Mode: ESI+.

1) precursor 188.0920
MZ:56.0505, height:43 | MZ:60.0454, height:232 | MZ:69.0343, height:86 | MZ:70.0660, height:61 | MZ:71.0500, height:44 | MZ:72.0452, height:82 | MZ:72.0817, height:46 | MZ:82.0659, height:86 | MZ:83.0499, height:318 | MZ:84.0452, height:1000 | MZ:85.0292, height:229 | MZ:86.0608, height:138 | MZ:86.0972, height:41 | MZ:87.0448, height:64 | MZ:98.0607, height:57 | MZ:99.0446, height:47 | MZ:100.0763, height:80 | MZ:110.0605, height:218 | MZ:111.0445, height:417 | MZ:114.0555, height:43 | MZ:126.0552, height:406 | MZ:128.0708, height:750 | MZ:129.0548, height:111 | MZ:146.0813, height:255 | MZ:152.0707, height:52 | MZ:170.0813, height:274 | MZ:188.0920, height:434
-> Ion formula C8H14NO4+; adduct and structure open. Class: Organooxygen compounds. Observed at 1.9 min.
Peak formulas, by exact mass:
- m/z 188.0920 C8H14NO4+ (precursor)
- m/z 170.0813 C8H12NO3+ (H2O lost)
- m/z 152.0707 C8H10NO2+ (2 H2O lost)
- m/z 146.0813 C6H12NO3+ (C2H2O lost)
- m/z 129.0548 C6H9O3+ (C2H5NO lost)
- m/z 128.0708 C6H10NO2+ (C2H4O2 lost)
- m/z 126.0552 C6H8NO2+ (C2H6O2 lost)
- m/z 114.0555 C5H8NO2+ (C3H6O2 lost)
- m/z 111.0445 C6H7O2+ (C2H7NO2 lost)
- m/z 110.0605 C6H8NO+ (C2H6O3 lost)
- m/z 100.0763 C5H10NO+ (C3H4O3 lost)
- m/z 99.0446 C5H7O2+ (C3H7NO2 lost)
- m/z 98.0607 C5H8NO+ (C3H6O3 lost)
- m/z 87.0448 C4H7O2+
- m/z 86.0972 C5H12N+
- m/z 86.0608 C4H8NO+
- m/z 85.0292 C4H5O2+
- m/z 84.0452 C4H6NO+
- m/z 83.0499 C5H7O+
- m/z 82.0659 C5H8N+
- m/z 72.0817 C4H10N+
- m/z 72.0452 C3H6NO+
- m/z 71.0500 C4H7O+
- m/z 70.0660 C4H8N+
- m/z 69.0343 C4H5O+
- m/z 60.0454 C2H6NO+
- m/z 56.0505 C3H6N+

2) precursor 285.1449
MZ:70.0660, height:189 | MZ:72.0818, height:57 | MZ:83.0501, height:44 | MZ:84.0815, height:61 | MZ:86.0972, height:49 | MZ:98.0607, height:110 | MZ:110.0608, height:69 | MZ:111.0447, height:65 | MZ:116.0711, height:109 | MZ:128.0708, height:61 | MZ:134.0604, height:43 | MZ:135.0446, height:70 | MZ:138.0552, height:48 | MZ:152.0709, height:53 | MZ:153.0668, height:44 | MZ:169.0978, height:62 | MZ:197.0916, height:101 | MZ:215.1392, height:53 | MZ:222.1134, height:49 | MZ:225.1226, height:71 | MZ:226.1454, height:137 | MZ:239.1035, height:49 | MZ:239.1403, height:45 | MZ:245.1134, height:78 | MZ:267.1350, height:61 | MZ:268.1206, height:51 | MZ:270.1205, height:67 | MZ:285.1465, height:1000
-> Ion formula C13H21N2O5+; adduct and structure open. Class: Carboxylic acids and derivatives. Observed at 1.9 min.
Peak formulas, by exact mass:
- m/z 285.1465 C13H21N2O5+ (precursor)
- m/z 267.1350 C13H19N2O4+ (H2O lost)
- m/z 245.1134 C10H17N2O5+ (C3H4 lost)
- m/z 239.1403 C12H19N2O3+ (CH2O2 lost)
- m/z 239.1035 C11H15N2O4+ (C2H6O lost)
- m/z 226.1454 C12H20NO3+ (CHNO2 lost)
- m/z 222.1134 C12H16NO3+ (CH5NO2 lost)
- m/z 215.1392 C10H19N2O3+ (C3H2O2 lost)
- m/z 169.0978 C8H13N2O2+
- m/z 153.0668 C7H9N2O2+
- m/z 152.0709 C8H10NO2+
- m/z 138.0552 C7H8NO2+
- m/z 135.0446 C8H7O2+
- m/z 134.0604 C8H8NO+
- m/z 128.0708 C6H10NO2+
- m/z 116.0711 C5H10NO2+
- m/z 111.0447 C6H7O2+
- m/z 110.0608 C6H8NO+
- m/z 98.0607 C5H8NO+
- m/z 86.0972 C5H12N+
- m/z 84.0815 C5H10N+
- m/z 83.0501 C5H7O+
- m/z 72.0818 C4H10N+
- m/z 70.0660 C4H8N+

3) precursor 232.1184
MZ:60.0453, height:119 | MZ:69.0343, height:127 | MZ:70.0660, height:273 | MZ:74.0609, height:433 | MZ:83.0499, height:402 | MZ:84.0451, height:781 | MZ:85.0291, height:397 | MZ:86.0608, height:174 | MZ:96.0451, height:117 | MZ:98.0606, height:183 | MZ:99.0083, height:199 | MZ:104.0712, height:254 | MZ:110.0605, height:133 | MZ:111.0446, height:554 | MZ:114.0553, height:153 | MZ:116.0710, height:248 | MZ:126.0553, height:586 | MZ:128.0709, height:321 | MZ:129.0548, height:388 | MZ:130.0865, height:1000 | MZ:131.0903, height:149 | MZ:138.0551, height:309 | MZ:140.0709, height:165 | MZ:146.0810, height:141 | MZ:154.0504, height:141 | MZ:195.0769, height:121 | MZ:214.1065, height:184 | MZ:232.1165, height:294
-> Ion formula C10H18NO5+; adduct and structure open. Observed at 2.0 min.
Peak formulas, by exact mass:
- m/z 232.1165 C10H18NO5+ (precursor)
- m/z 154.0504 C7H8NO3+ (C3H10O2 lost)
- m/z 146.0810 C6H12NO3+ (C4H6O2 lost)
- m/z 140.0709 C7H10NO2+ (C3H8O3 lost)
- m/z 138.0551 C7H8NO2+ (C3H10O3 lost)
- m/z 130.0865 C6H12NO2+
- m/z 129.0548 C6H9O3+
- m/z 128.0709 C6H10NO2+
- m/z 126.0553 C6H8NO2+
- m/z 116.0710 C5H10NO2+
- m/z 114.0553 C5H8NO2+
- m/z 111.0446 C6H7O2+
- m/z 110.0605 C6H8NO+
- m/z 104.0712 C4H10NO2+
- m/z 99.0083 C4H3O3+
- m/z 98.0606 C5H8NO+
- m/z 96.0451 C5H6NO+
- m/z 86.0608 C4H8NO+
- m/z 85.0291 C4H5O2+
- m/z 84.0451 C4H6NO+
- m/z 83.0499 C5H7O+
- m/z 74.0609 C3H8NO+
- m/z 70.0660 C4H8N+
- m/z 69.0343 C4H5O+
- m/z 60.0453 C2H6NO+

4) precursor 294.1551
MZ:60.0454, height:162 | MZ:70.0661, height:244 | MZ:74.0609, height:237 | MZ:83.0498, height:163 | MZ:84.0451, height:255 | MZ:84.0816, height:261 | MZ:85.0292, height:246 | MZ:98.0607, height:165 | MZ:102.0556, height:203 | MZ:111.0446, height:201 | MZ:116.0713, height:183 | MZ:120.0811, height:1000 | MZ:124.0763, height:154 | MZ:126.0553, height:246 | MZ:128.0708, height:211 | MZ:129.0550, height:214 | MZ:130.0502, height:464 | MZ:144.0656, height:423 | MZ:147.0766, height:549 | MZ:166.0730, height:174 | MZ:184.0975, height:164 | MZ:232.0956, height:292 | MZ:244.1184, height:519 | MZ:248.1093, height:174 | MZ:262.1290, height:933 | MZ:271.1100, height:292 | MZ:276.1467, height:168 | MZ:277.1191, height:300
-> Ion C12H24NO7+, likely [M+H]+ of C12H23NO7; structure open. Observed at 2.0 min.
Peak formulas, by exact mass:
- m/z 276.1467 C12H22NO6+ (H2O lost)
- m/z 262.1290 C11H20NO6+ (CH4O lost)
- m/z 244.1184 C11H18NO5+ (CH6O2 lost)
- m/z 184.0975 C9H14NO3+
- m/z 144.0656 C6H10NO3+
- m/z 130.0502 C5H8NO3+
- m/z 129.0550 C6H9O3+
- m/z 128.0708 C6H10NO2+
- m/z 126.0553 C6H8NO2+
- m/z 124.0763 C7H10NO+
- m/z 120.0811 C8H10N+
- m/z 116.0713 C5H10NO2+
- m/z 111.0446 C6H7O2+
- m/z 102.0556 C4H8NO2+
- m/z 98.0607 C5H8NO+
- m/z 85.0292 C4H5O2+
- m/z 84.0816 C5H10N+
- m/z 84.0451 C4H6NO+
- m/z 83.0498 C5H7O+
- m/z 74.0609 C3H8NO+
- m/z 70.0661 C4H8N+
- m/z 60.0454 C2H6NO+

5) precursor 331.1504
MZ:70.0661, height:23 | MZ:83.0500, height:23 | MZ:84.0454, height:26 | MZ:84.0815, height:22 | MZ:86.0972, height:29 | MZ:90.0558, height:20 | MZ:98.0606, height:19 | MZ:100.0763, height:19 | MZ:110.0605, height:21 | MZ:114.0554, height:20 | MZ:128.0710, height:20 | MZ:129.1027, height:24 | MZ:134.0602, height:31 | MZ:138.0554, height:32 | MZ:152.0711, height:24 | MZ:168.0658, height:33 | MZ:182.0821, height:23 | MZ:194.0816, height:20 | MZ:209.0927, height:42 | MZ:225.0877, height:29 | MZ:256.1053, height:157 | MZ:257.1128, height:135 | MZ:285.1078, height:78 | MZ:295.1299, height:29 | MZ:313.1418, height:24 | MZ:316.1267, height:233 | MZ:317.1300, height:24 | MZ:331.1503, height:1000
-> Ion C14H23N2O7+, likely [M+H]+ of C14H22N2O7; structure open. Observed at 2.0 min.
Peak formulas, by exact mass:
- m/z 331.1503 C14H23N2O7+ (precursor)
- m/z 316.1267 C13H20N2O7+•
- m/z 313.1418 C14H21N2O6+ (H2O lost)
- m/z 295.1299 C14H19N2O5+ (2 H2O lost)
- m/z 285.1078 C12H17N2O6+ (C2H6O lost)
- m/z 257.1128 C11H17N2O5+ (C3H6O2 lost)
- m/z 256.1053 C11H16N2O5+•
- m/z 225.0877 C10H13N2O4+
- m/z 209.0927 C10H13N2O3+
- m/z 194.0816 C10H12NO3+
- m/z 182.0821 C9H12NO3+
- m/z 168.0658 C8H10NO3+
- m/z 152.0711 C8H10NO2+
- m/z 138.0554 C7H8NO2+
- m/z 134.0602 C8H8NO+
- m/z 129.1027 C6H13N2O+
- m/z 128.0710 C6H10NO2+
- m/z 114.0554 C5H8NO2+
- m/z 110.0605 C6H8NO+
- m/z 100.0763 C5H10NO+
- m/z 98.0606 C5H8NO+
- m/z 90.0558 C3H8NO2+
- m/z 86.0972 C5H12N+
- m/z 84.0815 C5H10N+
- m/z 84.0454 C4H6NO+
- m/z 83.0500 C5H7O+
- m/z 70.0661 C4H8N+

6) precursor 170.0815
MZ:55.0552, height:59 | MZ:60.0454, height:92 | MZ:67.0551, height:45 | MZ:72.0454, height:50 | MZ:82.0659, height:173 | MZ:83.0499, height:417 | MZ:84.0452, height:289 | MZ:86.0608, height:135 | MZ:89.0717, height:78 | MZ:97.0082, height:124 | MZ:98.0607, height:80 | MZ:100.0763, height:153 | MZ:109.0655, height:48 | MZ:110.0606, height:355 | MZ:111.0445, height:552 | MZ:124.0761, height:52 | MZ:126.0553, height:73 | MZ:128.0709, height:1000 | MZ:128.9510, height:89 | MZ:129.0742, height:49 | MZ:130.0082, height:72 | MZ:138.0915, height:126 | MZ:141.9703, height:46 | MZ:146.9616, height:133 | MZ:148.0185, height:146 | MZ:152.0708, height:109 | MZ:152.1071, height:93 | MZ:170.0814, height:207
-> Ion formula C8H12NO3+; adduct and structure open. Observed at 2.0 min.
Peak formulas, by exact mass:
- m/z 170.0814 C8H12NO3+ (precursor)
- m/z 152.0708 C8H10NO2+ (H2O lost)
- m/z 128.0709 C6H10NO2+ (C2H2O lost)
- m/z 126.0553 C6H8NO2+ (C2H4O lost)
- m/z 124.0761 C7H10NO+ (CH2O2 lost)
- m/z 111.0445 C6H7O2+ (C2H5NO lost)
- m/z 110.0606 C6H8NO+ (C2H4O2 lost)
- m/z 109.0655 C7H9O+ (CH3NO2 lost)
- m/z 100.0763 C5H10NO+ (C3H2O2 lost)
- m/z 98.0607 C5H8NO+ (C3H4O2 lost)
- m/z 86.0608 C4H8NO+ (C4H4O2 lost)
- m/z 84.0452 C4H6NO+ (C4H6O2 lost)
- m/z 83.0499 C5H7O+ (C3H5NO2 lost)
- m/z 82.0659 C5H8N+ (C3H4O3 lost)
- m/z 72.0454 C3H6NO+ (C5H6O2 lost)
- m/z 67.0551 C5H7+
- m/z 60.0454 C2H6NO+
- m/z 55.0552 C4H7+

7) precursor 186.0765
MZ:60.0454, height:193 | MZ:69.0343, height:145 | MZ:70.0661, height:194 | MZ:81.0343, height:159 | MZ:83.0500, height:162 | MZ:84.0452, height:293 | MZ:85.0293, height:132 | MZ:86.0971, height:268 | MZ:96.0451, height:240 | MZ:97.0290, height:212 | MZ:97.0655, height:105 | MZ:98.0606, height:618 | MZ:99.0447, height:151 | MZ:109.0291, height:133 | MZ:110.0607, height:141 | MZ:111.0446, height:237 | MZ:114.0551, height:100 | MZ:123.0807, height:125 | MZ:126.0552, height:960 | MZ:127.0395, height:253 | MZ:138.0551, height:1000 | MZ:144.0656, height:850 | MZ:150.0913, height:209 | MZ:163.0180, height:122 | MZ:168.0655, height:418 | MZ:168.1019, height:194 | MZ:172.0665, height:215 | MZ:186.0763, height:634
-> Ion formula C8H12NO4+; adduct and structure open. Observed at 2.0 min.
Peak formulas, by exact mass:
- m/z 186.0763 C8H12NO4+ (precursor)
- m/z 168.0655 C8H10NO3+ (H2O lost)
- m/z 144.0656 C6H10NO3+ (C2H2O lost)
- m/z 138.0551 C7H8NO2+ (CH4O2 lost)
- m/z 127.0395 C6H7O3+ (C2H5NO lost)
- m/z 126.0552 C6H8NO2+ (C2H4O2 lost)
- m/z 114.0551 C5H8NO2+ (C3H4O2 lost)
- m/z 111.0446 C6H7O2+ (C2H5NO2 lost)
- m/z 110.0607 C6H8NO+ (C2H4O3 lost)
- m/z 109.0291 C6H5O2+ (C2H7NO2 lost)
- m/z 99.0447 C5H7O2+ (C3H5NO2 lost)
- m/z 98.0606 C5H8NO+ (C3H4O3 lost)
- m/z 97.0655 C6H9O+ (C2H3NO3 lost)
- m/z 97.0290 C5H5O2+ (C3H7NO2 lost)
- m/z 96.0451 C5H6NO+ (C3H6O3 lost)
- m/z 86.0971 C5H12N+ (C3O4 lost)
- m/z 85.0293 C4H5O2+
- m/z 84.0452 C4H6NO+
- m/z 83.0500 C5H7O+
- m/z 81.0343 C5H5O+
- m/z 70.0661 C4H8N+
- m/z 69.0343 C4H5O+
- m/z 60.0454 C2H6NO+

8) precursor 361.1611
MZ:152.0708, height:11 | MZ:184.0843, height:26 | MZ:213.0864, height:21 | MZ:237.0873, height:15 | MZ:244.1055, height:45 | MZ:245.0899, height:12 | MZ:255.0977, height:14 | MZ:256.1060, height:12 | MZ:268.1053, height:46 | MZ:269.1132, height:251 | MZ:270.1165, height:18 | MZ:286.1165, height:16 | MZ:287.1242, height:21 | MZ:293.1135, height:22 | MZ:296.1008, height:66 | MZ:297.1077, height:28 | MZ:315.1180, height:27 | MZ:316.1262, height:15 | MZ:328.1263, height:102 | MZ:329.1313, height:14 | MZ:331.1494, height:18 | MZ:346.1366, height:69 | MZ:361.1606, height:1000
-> Ion C15H25N2O8+, likely [M+H]+ of C15H24N2O8; structure open. Class: Carboxylic acids and derivatives. Observed at 2.0 min.
Peak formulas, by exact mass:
- m/z 361.1606 C15H25N2O8+ (precursor)
- m/z 346.1366 C14H22N2O8+•
- m/z 331.1494 C14H23N2O7+ (CH2O lost)
- m/z 328.1263 C14H20N2O7+•
- m/z 297.1077 C13H17N2O6+ (C2H8O2 lost)
- m/z 296.1008 C13H16N2O6+•
- m/z 293.1135 C14H17N2O5+ (CH8O3 lost)
- m/z 287.1242 C12H19N2O6+ (C3H6O2 lost)
- m/z 269.1132 C12H17N2O5+ (C3H8O3 lost)
- m/z 268.1053 C12H16N2O5+•
- m/z 255.0977 C11H15N2O5+
- m/z 244.1055 C10H16N2O5+•
- m/z 184.0843 C8H12N2O3+•
- m/z 152.0708 C8H10NO2+

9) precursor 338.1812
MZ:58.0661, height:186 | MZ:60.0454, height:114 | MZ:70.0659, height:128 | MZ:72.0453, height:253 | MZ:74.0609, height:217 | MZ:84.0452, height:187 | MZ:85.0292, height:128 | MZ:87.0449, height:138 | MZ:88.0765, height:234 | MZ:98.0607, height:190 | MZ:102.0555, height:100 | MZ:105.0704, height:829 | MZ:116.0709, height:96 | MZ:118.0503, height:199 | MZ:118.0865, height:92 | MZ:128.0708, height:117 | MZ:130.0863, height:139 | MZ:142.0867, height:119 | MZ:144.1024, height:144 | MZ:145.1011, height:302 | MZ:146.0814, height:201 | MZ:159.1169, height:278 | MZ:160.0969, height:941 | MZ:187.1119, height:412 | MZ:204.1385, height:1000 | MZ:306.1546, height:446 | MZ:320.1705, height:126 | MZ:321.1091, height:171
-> Ion formula C14H28NO8+; adduct and structure open. Class: Organooxygen compounds. Observed at 2.0 min.
Peak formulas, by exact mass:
- m/z 320.1705 C14H26NO7+ (H2O lost)
- m/z 306.1546 C13H24NO7+ (CH4O lost)
- m/z 204.1385 C13H18NO+
- m/z 187.1119 C13H15O+
- m/z 160.0969 C7H14NO3+
- m/z 159.1169 C12H15+
- m/z 146.0814 C6H12NO3+
- m/z 145.1011 C11H13+
- m/z 144.1024 C7H14NO2+
- m/z 142.0867 C7H12NO2+
- m/z 130.0863 C6H12NO2+
- m/z 128.0708 C6H10NO2+
- m/z 118.0865 C5H12NO2+
- m/z 118.0503 C4H8NO3+
- m/z 116.0709 C5H10NO2+
- m/z 105.0704 C8H9+
- m/z 102.0555 C4H8NO2+
- m/z 98.0607 C5H8NO+
- m/z 88.0765 C4H10NO+
- m/z 87.0449 C4H7O2+
- m/z 85.0292 C4H5O2+
- m/z 84.0452 C4H6NO+
- m/z 74.0609 C3H8NO+
- m/z 72.0453 C3H6NO+
- m/z 70.0659 C4H8N+
- m/z 60.0454 C2H6NO+
- m/z 58.0661 C3H8N+

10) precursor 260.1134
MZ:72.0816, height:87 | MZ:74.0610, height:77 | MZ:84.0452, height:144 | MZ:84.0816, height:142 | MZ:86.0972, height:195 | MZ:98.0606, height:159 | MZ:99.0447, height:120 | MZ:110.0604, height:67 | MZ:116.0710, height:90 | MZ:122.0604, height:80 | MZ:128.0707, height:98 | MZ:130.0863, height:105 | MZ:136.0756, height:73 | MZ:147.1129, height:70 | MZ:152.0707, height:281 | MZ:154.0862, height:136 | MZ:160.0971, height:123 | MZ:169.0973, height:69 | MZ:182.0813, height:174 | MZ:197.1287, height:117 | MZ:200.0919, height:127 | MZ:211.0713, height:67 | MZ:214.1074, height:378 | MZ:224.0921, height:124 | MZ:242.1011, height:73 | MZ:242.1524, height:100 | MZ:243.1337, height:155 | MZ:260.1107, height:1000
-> No annotation. Observed at 2.0 min.

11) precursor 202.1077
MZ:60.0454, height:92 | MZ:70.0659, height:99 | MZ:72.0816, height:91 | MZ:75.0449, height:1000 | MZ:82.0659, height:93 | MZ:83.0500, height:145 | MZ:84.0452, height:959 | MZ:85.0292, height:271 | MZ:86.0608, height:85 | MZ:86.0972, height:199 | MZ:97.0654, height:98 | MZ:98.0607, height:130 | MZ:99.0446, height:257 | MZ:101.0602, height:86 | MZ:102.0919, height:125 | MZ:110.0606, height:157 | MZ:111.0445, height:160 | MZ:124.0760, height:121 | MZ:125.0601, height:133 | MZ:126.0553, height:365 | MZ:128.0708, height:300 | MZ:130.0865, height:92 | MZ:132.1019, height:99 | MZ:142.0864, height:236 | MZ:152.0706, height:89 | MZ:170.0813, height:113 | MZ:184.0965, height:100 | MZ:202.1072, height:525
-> Ion formula C9H16NO4+; adduct and structure open. Observed at 2.0 min.
Peak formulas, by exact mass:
- m/z 202.1072 C9H16NO4+ (precursor)
- m/z 184.0965 C9H14NO3+ (H2O lost)
- m/z 170.0813 C8H12NO3+ (CH4O lost)
- m/z 152.0706 C8H10NO2+ (CH6O2 lost)
- m/z 142.0864 C7H12NO2+ (C2H4O2 lost)
- m/z 132.1019 C6H14NO2+ (C3H2O2 lost)
- m/z 130.0865 C6H12NO2+ (C3H4O2 lost)
- m/z 128.0708 C6H10NO2+ (C3H6O2 lost)
- m/z 126.0553 C6H8NO2+ (C3H8O2 lost)
- m/z 125.0601 C7H9O2+ (C2H7NO2 lost)
- m/z 124.0760 C7H10NO+ (C2H6O3 lost)
- m/z 111.0445 C6H7O2+ (C3H9NO2 lost)
- m/z 110.0606 C6H8NO+ (C3H8O3 lost)
- m/z 102.0919 C5H12NO+
- m/z 101.0602 C5H9O2+
- m/z 99.0446 C5H7O2+
- m/z 98.0607 C5H8NO+
- m/z 97.0654 C6H9O+
- m/z 86.0972 C5H12N+
- m/z 86.0608 C4H8NO+
- m/z 85.0292 C4H5O2+
- m/z 84.0452 C4H6NO+
- m/z 83.0500 C5H7O+
- m/z 82.0659 C5H8N+
- m/z 75.0449 C3H7O2+
- m/z 72.0816 C4H10N+
- m/z 70.0659 C4H8N+
- m/z 60.0454 C2H6NO+

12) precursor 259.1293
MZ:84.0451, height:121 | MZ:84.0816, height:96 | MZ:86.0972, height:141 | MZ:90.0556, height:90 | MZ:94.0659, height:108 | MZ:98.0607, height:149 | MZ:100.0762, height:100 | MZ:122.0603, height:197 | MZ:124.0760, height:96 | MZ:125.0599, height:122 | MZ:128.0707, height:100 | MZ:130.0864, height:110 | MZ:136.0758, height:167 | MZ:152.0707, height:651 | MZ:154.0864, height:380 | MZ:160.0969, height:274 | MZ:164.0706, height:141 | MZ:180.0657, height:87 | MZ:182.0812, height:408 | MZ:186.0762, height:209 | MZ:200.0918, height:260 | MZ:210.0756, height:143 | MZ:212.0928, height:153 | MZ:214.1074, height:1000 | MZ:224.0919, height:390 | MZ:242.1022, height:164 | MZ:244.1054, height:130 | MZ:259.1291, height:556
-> Ion formula C11H19N2O5+; adduct and structure open. Observed at 2.0 min.
Peak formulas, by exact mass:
- m/z 259.1291 C11H19N2O5+ (precursor)
- m/z 244.1054 C10H16N2O5+•
- m/z 242.1022 C11H16NO5+ (NH3 lost)
- m/z 224.0919 C11H14NO4+ (H2O + NH3 lost)
- m/z 214.1074 C10H16NO4+ (CH3NO lost)
- m/z 212.0928 C10H14NO4+ (CH5NO lost)
- m/z 200.0918 C9H14NO4+ (C2H5NO lost)
- m/z 186.0762 C8H12NO4+ (C3H7NO lost)
- m/z 182.0812 C9H12NO3+ (C2H7NO2 lost)
- m/z 180.0657 C9H10NO3+ (C2H9NO2 lost)
- m/z 164.0706 C9H10NO2+ (C2H9NO3 lost)
- m/z 160.0969 C7H14NO3+ (C4H5NO2 lost)
- m/z 154.0864 C8H12NO2+
- m/z 152.0707 C8H10NO2+
- m/z 136.0758 C8H10NO+
- m/z 130.0864 C6H12NO2+
- m/z 128.0707 C6H10NO2+
- m/z 125.0599 C7H9O2+
- m/z 124.0760 C7H10NO+
- m/z 122.0603 C7H8NO+
- m/z 100.0762 C5H10NO+
- m/z 98.0607 C5H8NO+
- m/z 94.0659 C6H8N+
- m/z 90.0556 C3H8NO2+
- m/z 86.0972 C5H12N+
- m/z 84.0816 C5H10N+
- m/z 84.0451 C4H6NO+

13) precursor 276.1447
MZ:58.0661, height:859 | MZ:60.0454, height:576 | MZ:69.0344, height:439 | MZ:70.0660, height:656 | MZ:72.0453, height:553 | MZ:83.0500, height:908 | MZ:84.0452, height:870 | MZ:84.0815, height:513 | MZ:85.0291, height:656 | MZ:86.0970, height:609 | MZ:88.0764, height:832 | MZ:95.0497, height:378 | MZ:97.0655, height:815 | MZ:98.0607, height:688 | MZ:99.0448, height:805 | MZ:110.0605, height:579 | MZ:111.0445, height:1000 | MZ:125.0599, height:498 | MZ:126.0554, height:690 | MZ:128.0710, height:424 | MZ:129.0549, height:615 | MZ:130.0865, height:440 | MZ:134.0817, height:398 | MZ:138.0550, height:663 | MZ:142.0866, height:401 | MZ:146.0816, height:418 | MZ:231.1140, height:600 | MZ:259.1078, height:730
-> Ion formula C12H22NO6+; adduct and structure open. Observed at 2.1 min.
Peak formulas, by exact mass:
- m/z 146.0816 C6H12NO3+
- m/z 142.0866 C7H12NO2+
- m/z 138.0550 C7H8NO2+
- m/z 134.0817 C5H12NO3+
- m/z 130.0865 C6H12NO2+
- m/z 129.0549 C6H9O3+
- m/z 128.0710 C6H10NO2+
- m/z 126.0554 C6H8NO2+
- m/z 125.0599 C7H9O2+
- m/z 111.0445 C6H7O2+
- m/z 110.0605 C6H8NO+
- m/z 99.0448 C5H7O2+
- m/z 98.0607 C5H8NO+
- m/z 97.0655 C6H9O+
- m/z 95.0497 C6H7O+
- m/z 88.0764 C4H10NO+
- m/z 86.0970 C5H12N+
- m/z 85.0291 C4H5O2+
- m/z 84.0815 C5H10N+
- m/z 84.0452 C4H6NO+
- m/z 83.0500 C5H7O+
- m/z 72.0453 C3H6NO+
- m/z 70.0660 C4H8N+
- m/z 69.0344 C4H5O+
- m/z 60.0454 C2H6NO+
- m/z 58.0661 C3H8N+

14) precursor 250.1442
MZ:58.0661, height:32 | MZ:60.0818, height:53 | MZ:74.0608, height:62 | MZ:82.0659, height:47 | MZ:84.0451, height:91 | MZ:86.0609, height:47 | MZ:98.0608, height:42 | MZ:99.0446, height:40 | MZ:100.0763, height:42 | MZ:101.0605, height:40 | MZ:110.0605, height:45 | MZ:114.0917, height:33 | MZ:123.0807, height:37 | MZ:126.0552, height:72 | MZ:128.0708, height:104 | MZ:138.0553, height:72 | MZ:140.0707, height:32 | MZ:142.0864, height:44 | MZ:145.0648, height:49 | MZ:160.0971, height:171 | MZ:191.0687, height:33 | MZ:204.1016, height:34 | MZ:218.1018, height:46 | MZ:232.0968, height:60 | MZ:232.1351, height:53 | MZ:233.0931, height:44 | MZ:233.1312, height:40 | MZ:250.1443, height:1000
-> Ion formula C14H20NO3+; adduct and structure open. Observed at 2.1 min.
Peak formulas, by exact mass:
- m/z 250.1443 C14H20NO3+ (precursor)
- m/z 232.1351 C14H18NO2+ (H2O lost)
- m/z 204.1016 C12H14NO2+ (C2H6O lost)
- m/z 160.0971 C7H14NO3+ (C7H6 lost)
- m/z 145.0648 C10H9O+
- m/z 142.0864 C7H12NO2+
- m/z 140.0707 C7H10NO2+
- m/z 138.0553 C7H8NO2+
- m/z 128.0708 C6H10NO2+
- m/z 126.0552 C6H8NO2+
- m/z 114.0917 C6H12NO+
- m/z 110.0605 C6H8NO+
- m/z 101.0605 C5H9O2+
- m/z 100.0763 C5H10NO+
- m/z 99.0446 C5H7O2+
- m/z 98.0608 C5H8NO+
- m/z 86.0609 C4H8NO+
- m/z 84.0451 C4H6NO+
- m/z 82.0659 C5H8N+
- m/z 74.0608 C3H8NO+
- m/z 60.0818 C3H10N+
- m/z 58.0661 C3H8N+

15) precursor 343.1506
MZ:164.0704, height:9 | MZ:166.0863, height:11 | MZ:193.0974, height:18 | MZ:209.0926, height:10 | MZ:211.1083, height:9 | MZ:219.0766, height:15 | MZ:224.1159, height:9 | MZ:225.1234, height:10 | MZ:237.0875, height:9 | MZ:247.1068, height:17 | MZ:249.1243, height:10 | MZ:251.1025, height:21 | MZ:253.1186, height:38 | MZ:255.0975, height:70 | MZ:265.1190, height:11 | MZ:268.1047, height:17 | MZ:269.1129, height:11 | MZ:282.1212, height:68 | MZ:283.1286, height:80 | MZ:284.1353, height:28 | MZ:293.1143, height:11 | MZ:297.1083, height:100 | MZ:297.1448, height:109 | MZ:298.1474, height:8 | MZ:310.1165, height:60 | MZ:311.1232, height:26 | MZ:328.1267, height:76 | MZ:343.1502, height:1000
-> Ion C15H23N2O7+, likely [M+H]+ of C15H22N2O7; structure open. Class: Carboxylic acids and derivatives. Observed at 2.1 min.
Peak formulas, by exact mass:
- m/z 343.1502 C15H23N2O7+ (precursor)
- m/z 328.1267 C14H20N2O7+•
- m/z 311.1232 C14H19N2O6+ (CH4O lost)
- m/z 310.1165 C14H18N2O6+•
- m/z 297.1448 C14H21N2O5+ (CH2O2 lost)
- m/z 297.1083 C13H17N2O6+ (C2H6O lost)
- m/z 293.1143 C14H17N2O5+ (CH6O2 lost)
- m/z 283.1286 C13H19N2O5+ (C2H4O2 lost)
- m/z 282.1212 C13H18N2O5+•
- m/z 269.1129 C12H17N2O5+ (C3H6O2 lost)
- m/z 265.1190 C13H17N2O4+ (C2H6O3 lost)
- m/z 255.0975 C11H15N2O5+ (C4H8O2 lost)
- m/z 253.1186 C12H17N2O4+ (C3H6O3 lost)
- m/z 251.1025 C12H15N2O4+ (C3H8O3 lost)
- m/z 249.1243 C13H17N2O3+ (C2H6O4 lost)
- m/z 237.0875 C11H13N2O4+
- m/z 225.1234 C11H17N2O3+
- m/z 211.1083 C10H15N2O3+
- m/z 209.0926 C10H13N2O3+
- m/z 193.0974 C10H13N2O2+
- m/z 166.0863 C9H12NO2+
- m/z 164.0704 C9H10NO2+

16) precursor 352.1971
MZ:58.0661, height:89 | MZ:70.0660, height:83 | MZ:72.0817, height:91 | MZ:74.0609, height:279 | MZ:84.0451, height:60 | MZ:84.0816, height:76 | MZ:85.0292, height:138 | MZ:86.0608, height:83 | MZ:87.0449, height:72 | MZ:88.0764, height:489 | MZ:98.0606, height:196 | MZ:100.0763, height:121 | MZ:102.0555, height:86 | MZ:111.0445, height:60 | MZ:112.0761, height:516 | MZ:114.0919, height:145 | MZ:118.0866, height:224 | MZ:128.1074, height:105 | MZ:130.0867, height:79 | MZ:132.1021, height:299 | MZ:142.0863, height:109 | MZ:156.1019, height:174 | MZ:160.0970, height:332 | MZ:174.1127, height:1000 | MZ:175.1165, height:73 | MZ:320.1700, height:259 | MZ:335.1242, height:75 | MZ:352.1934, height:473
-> Ion C15H30NO8+, likely [M+H]+ of C15H29NO8; structure open. Class: Organooxygen compounds. Observed at 2.1 min.
Peak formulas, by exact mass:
- m/z 320.1700 C14H26NO7+ (CH4O lost)
- m/z 174.1127 C8H16NO3+
- m/z 160.0970 C7H14NO3+
- m/z 156.1019 C8H14NO2+
- m/z 142.0863 C7H12NO2+
- m/z 132.1021 C6H14NO2+
- m/z 130.0867 C6H12NO2+
- m/z 128.1074 C7H14NO+
- m/z 118.0866 C5H12NO2+
- m/z 114.0919 C6H12NO+
- m/z 112.0761 C6H10NO+
- m/z 111.0445 C6H7O2+
- m/z 102.0555 C4H8NO2+
- m/z 100.0763 C5H10NO+
- m/z 98.0606 C5H8NO+
- m/z 88.0764 C4H10NO+
- m/z 87.0449 C4H7O2+
- m/z 86.0608 C4H8NO+
- m/z 85.0292 C4H5O2+
- m/z 84.0816 C5H10N+
- m/z 84.0451 C4H6NO+
- m/z 74.0609 C3H8NO+
- m/z 72.0817 C4H10N+
- m/z 70.0660 C4H8N+
- m/z 58.0661 C3H8N+

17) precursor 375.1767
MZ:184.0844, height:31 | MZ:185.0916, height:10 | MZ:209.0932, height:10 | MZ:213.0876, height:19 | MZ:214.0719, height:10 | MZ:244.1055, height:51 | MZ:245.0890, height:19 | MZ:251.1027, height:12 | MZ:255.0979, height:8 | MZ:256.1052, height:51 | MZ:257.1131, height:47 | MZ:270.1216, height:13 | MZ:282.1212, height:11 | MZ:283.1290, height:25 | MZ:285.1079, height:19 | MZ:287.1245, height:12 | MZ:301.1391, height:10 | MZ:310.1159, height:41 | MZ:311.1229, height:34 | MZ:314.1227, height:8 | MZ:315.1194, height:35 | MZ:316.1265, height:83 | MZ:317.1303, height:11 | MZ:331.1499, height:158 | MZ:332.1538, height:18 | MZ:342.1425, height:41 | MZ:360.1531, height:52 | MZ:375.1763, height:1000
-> Ion C16H27N2O8+, likely [M+H]+ of C16H26N2O8; structure open. Observed at 2.1 min.
Peak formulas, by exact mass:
- m/z 375.1763 C16H27N2O8+ (precursor)
- m/z 360.1531 C15H24N2O8+•
- m/z 342.1425 C15H22N2O7+•
- m/z 331.1499 C14H23N2O7+ (C2H4O lost)
- m/z 316.1265 C13H20N2O7+•
- m/z 315.1194 C13H19N2O7+ (C3H8O lost)
- m/z 310.1159 C14H18N2O6+•
- m/z 301.1391 C13H21N2O6+ (C3H6O2 lost)
- m/z 287.1245 C12H19N2O6+ (C4H8O2 lost)
- m/z 285.1079 C12H17N2O6+ (C4H10O2 lost)
- m/z 283.1290 C13H19N2O5+ (C3H8O3 lost)
- m/z 257.1131 C11H17N2O5+
- m/z 256.1052 C11H16N2O5+•
- m/z 255.0979 C11H15N2O5+
- m/z 245.0890 C10H15NO6+•
- m/z 244.1055 C10H16N2O5+•
- m/z 214.0719 C9H12NO5+
- m/z 213.0876 C9H13N2O4+
- m/z 209.0932 C10H13N2O3+
- m/z 184.0844 C8H12N2O3+•

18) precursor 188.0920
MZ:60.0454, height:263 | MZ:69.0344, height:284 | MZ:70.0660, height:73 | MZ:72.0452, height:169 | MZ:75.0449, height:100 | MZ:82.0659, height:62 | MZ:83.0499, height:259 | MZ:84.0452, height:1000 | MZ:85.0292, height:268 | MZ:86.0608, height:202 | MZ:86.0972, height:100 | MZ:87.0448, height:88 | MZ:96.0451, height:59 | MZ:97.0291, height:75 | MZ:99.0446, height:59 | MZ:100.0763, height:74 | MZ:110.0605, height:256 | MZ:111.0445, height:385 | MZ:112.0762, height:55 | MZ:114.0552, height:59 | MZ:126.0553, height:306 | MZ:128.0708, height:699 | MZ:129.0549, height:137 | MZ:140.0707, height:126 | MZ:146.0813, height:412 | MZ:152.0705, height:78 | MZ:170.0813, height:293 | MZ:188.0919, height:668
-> Ion formula C8H14NO4+; adduct and structure open. Class: Organooxygen compounds. Observed at 2.1 min.
Peak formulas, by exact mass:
- m/z 188.0919 C8H14NO4+ (precursor)
- m/z 170.0813 C8H12NO3+ (H2O lost)
- m/z 152.0705 C8H10NO2+ (2 H2O lost)
- m/z 146.0813 C6H12NO3+ (C2H2O lost)
- m/z 140.0707 C7H10NO2+ (CH4O2 lost)
- m/z 129.0549 C6H9O3+ (C2H5NO lost)
- m/z 128.0708 C6H10NO2+ (C2H4O2 lost)
- m/z 126.0553 C6H8NO2+ (C2H6O2 lost)
- m/z 114.0552 C5H8NO2+ (C3H6O2 lost)
- m/z 112.0762 C6H10NO+ (C2H4O3 lost)
- m/z 111.0445 C6H7O2+ (C2H7NO2 lost)
- m/z 110.0605 C6H8NO+ (C2H6O3 lost)
- m/z 100.0763 C5H10NO+ (C3H4O3 lost)
- m/z 99.0446 C5H7O2+ (C3H7NO2 lost)
- m/z 97.0291 C5H5O2+ (C3H9NO2 lost)
- m/z 96.0451 C5H6NO+ (C3H8O3 lost)
- m/z 87.0448 C4H7O2+
- m/z 86.0972 C5H12N+
- m/z 86.0608 C4H8NO+
- m/z 85.0292 C4H5O2+
- m/z 84.0452 C4H6NO+
- m/z 83.0499 C5H7O+
- m/z 82.0659 C5H8N+
- m/z 75.0449 C3H7O2+
- m/z 72.0452 C3H6NO+
- m/z 70.0660 C4H8N+
- m/z 69.0344 C4H5O+
- m/z 60.0454 C2H6NO+

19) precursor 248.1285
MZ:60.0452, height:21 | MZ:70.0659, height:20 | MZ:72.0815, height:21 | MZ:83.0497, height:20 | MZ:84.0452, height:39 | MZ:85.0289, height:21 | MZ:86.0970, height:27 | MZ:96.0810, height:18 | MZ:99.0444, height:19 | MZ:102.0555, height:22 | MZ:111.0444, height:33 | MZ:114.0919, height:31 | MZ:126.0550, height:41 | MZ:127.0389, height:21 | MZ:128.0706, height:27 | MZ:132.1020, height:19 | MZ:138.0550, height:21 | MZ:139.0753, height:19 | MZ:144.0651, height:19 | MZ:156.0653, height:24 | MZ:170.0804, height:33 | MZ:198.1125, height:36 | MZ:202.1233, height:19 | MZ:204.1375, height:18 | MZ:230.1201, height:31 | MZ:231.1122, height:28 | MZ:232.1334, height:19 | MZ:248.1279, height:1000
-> Ion formula C14H18NO3+; adduct and structure open. Observed at 2.2 min.
Peak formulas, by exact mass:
- m/z 248.1279 C14H18NO3+ (precursor)
- m/z 202.1233 C13H16NO+ (CH2O2 lost)
- m/z 198.1125 C10H16NO3+ (C4H2 lost)
- m/z 156.0653 C7H10NO3+ (C7H8 lost)
- m/z 144.0651 C6H10NO3+
- m/z 139.0753 C8H11O2+
- m/z 138.0550 C7H8NO2+
- m/z 132.1020 C6H14NO2+
- m/z 128.0706 C6H10NO2+
- m/z 127.0389 C6H7O3+
- m/z 126.0550 C6H8NO2+
- m/z 114.0919 C6H12NO+
- m/z 111.0444 C6H7O2+
- m/z 102.0555 C4H8NO2+
- m/z 99.0444 C5H7O2+
- m/z 96.0810 C6H10N+
- m/z 86.0970 C5H12N+
- m/z 85.0289 C4H5O2+
- m/z 84.0452 C4H6NO+
- m/z 83.0497 C5H7O+
- m/z 72.0815 C4H10N+
- m/z 70.0659 C4H8N+
- m/z 60.0452 C2H6NO+

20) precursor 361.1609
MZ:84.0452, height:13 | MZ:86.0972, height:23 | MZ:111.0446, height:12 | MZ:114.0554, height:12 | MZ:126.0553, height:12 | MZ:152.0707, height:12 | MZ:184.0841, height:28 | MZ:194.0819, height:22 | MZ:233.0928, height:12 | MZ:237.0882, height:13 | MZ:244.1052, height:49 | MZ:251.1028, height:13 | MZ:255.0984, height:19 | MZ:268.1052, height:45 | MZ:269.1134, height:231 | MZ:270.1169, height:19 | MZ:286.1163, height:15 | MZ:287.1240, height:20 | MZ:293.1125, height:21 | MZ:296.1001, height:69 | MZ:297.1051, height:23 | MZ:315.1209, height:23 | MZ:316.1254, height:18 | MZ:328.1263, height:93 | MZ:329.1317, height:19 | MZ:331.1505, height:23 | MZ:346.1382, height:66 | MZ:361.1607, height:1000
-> Ion C15H25N2O8+, likely [M+H]+ of C15H24N2O8; structure open. Class: Carboxylic acids and derivatives. Observed at 2.2 min.
Peak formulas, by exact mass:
- m/z 361.1607 C15H25N2O8+ (precursor)
- m/z 346.1382 C14H22N2O8+•
- m/z 331.1505 C14H23N2O7+ (CH2O lost)
- m/z 328.1263 C14H20N2O7+•
- m/z 315.1209 C13H19N2O7+ (C2H6O lost)
- m/z 296.1001 C13H16N2O6+•
- m/z 287.1240 C12H19N2O6+ (C3H6O2 lost)
- m/z 269.1134 C12H17N2O5+ (C3H8O3 lost)
- m/z 268.1052 C9H18NO8+ (C6H7N lost)
- m/z 255.0984 C11H15N2O5+
- m/z 251.1028 C12H15N2O4+
- m/z 244.1052 C10H16N2O5+•
- m/z 233.0928 C12H13N2O3+
- m/z 194.0819 C10H12NO3+
- m/z 184.0841 C8H12N2O3+•
- m/z 152.0707 C8H10NO2+
- m/z 126.0553 C6H8NO2+
- m/z 114.0554 C5H8NO2+
- m/z 111.0446 C6H7O2+
- m/z 86.0972 C5H12N+
- m/z 84.0452 C4H6NO+

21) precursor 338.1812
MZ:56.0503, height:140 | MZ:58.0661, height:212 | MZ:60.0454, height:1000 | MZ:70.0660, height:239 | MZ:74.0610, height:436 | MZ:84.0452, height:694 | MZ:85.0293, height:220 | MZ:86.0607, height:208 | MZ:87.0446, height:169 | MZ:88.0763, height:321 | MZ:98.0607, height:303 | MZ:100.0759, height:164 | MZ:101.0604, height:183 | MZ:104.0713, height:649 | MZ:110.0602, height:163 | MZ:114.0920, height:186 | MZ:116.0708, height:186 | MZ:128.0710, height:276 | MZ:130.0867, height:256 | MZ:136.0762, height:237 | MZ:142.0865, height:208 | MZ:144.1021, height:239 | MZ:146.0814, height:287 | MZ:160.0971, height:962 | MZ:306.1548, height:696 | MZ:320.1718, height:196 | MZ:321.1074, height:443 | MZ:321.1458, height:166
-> Ion formula C14H28NO8+; adduct and structure open. Class: Organooxygen compounds. Observed at 2.2 min.
Peak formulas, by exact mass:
- m/z 320.1718 C14H26NO7+ (H2O lost)
- m/z 306.1548 C13H24NO7+ (CH4O lost)
- m/z 160.0971 C7H14NO3+
- m/z 146.0814 C6H12NO3+
- m/z 144.1021 C7H14NO2+
- m/z 142.0865 C7H12NO2+
- m/z 136.0762 C8H10NO+
- m/z 130.0867 C6H12NO2+
- m/z 128.0710 C6H10NO2+
- m/z 116.0708 C5H10NO2+
- m/z 114.0920 C6H12NO+
- m/z 110.0602 C6H8NO+
- m/z 104.0713 C4H10NO2+
- m/z 101.0604 C5H9O2+
- m/z 100.0759 C5H10NO+
- m/z 98.0607 C5H8NO+
- m/z 88.0763 C4H10NO+
- m/z 87.0446 C4H7O2+
- m/z 86.0607 C4H8NO+
- m/z 85.0293 C4H5O2+
- m/z 84.0452 C4H6NO+
- m/z 74.0610 C3H8NO+
- m/z 70.0660 C4H8N+
- m/z 60.0454 C2H6NO+
- m/z 58.0661 C3H8N+
- m/z 56.0503 C3H6N+

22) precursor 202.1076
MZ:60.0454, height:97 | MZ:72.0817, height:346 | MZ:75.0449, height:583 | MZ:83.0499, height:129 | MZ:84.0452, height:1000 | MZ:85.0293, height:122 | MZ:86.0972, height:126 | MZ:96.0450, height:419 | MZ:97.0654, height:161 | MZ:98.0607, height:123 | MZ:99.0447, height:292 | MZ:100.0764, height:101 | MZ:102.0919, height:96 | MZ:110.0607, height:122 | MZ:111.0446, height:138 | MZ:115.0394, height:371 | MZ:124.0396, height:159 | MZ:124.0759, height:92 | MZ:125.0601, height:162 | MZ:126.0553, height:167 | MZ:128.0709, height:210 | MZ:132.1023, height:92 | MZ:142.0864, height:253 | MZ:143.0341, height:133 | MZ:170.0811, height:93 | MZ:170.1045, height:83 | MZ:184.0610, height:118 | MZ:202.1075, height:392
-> Ion formula C9H16NO4+; adduct and structure open. Observed at 2.2 min.
Peak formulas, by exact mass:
- m/z 202.1075 C9H16NO4+ (precursor)
- m/z 170.0811 C8H12NO3+ (CH4O lost)
- m/z 143.0341 C6H7O4+ (C3H9N lost)
- m/z 142.0864 C7H12NO2+ (C2H4O2 lost)
- m/z 132.1023 C6H14NO2+ (C3H2O2 lost)
- m/z 128.0709 C6H10NO2+ (C3H6O2 lost)
- m/z 126.0553 C6H8NO2+ (C3H8O2 lost)
- m/z 125.0601 C7H9O2+ (C2H7NO2 lost)
- m/z 124.0759 C7H10NO+ (C2H6O3 lost)
- m/z 124.0396 C6H6NO2+ (C3H10O2 lost)
- m/z 115.0394 C5H7O3+ (C4H9NO lost)
- m/z 111.0446 C6H7O2+ (C3H9NO2 lost)
- m/z 110.0607 C6H8NO+ (C3H8O3 lost)
- m/z 102.0919 C5H12NO+
- m/z 100.0764 C5H10NO+
- m/z 99.0447 C5H7O2+
- m/z 98.0607 C5H8NO+
- m/z 97.0654 C6H9O+
- m/z 96.0450 C5H6NO+
- m/z 86.0972 C5H12N+
- m/z 85.0293 C4H5O2+
- m/z 84.0452 C4H6NO+
- m/z 83.0499 C5H7O+
- m/z 75.0449 C3H7O2+
- m/z 72.0817 C4H10N+
- m/z 60.0454 C2H6NO+

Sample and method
Source given for the study: environmental samples
Preparation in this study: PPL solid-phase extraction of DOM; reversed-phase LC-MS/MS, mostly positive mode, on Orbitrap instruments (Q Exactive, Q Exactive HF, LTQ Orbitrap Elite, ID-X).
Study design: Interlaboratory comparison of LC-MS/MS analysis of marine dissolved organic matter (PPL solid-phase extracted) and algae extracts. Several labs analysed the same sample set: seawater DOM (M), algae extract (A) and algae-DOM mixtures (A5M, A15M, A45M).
This injection: extract: PPL solid-phase extraction; method: laboratory 12; material: marine dissolved organic matter, PPL extract
Dataset: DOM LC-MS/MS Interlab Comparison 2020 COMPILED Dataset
